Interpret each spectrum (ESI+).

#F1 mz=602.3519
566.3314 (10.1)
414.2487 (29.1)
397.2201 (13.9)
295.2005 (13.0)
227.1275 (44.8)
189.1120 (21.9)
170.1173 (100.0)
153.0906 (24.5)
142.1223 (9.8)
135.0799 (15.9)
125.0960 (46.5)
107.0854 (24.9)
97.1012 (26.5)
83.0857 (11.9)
Best ion formula, uncertain: C30H52NO11+. Confidence 0.67. Retention time: 4.9 min.

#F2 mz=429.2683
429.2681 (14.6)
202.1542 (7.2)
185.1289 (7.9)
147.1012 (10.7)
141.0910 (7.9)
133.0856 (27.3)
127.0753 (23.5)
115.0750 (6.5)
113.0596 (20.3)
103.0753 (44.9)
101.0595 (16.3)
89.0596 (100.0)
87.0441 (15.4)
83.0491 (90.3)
Likely formula C19H40O10 ([M+H]+, ion C19H41O10+). Confidence 0.95. Retention time: 2.8 min.
Chance of each structure for C19H40O10 [M+H]+: 0.21 nonaethylene glycol monomethyl ether, COCCOCCOCCOCCOCCOCCOCCOCCOCCO; 0.79 none of these

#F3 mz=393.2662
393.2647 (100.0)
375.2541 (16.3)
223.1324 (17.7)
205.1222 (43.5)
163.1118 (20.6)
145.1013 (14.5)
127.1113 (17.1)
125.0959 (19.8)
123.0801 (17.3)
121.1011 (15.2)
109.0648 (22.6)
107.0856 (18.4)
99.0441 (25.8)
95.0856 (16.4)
Level 4: C20H40O5S | [M+H]+. Retention time: 4.8 min.

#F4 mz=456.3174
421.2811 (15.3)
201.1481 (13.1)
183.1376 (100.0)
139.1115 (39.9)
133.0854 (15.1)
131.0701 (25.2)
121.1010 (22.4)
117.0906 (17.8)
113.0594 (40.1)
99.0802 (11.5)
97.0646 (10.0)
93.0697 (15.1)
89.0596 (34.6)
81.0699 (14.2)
Likely formula C21H42O9 ([M+NH4]+, ion C21H46NO9+). Confidence 0.95. Retention time: 3.9 min.
Chance of each structure for C21H42O9 [M+NH4]+: 0.07 O=C(CCCCCCCCO)OCCOCCOCCOCCOCCOCCO (in silico); 0.03 O=C(O)CCCCCCCCOCCOCCOCCOCCOCCOCCO (in silico); 0.90 none of these

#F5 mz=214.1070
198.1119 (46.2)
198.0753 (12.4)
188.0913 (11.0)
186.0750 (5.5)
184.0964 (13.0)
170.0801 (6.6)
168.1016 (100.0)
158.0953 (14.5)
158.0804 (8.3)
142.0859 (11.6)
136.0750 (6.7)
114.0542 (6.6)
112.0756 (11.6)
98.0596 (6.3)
Likely formula C10H15NO4 ([M+H]+, ion C10H16NO4+). Confidence 0.85. Retention time: 0.7 min.
Chance of each structure for C10H15NO4 [M+H]+: 0.46 kainic acid, C=C(C)C1CNC(C(=O)O)C1CC(=O)O; 0.04 CC1(C)OC(=O)CC2C(C(=O)O)NCC21; 0.50 none of these

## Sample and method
Species named by the depositors: Homo sapiens
Mass spectrometer: Q Exactive
Extract: ethanol
Setting: house
Material: surface swab
Dataset: Homechem LCMS data
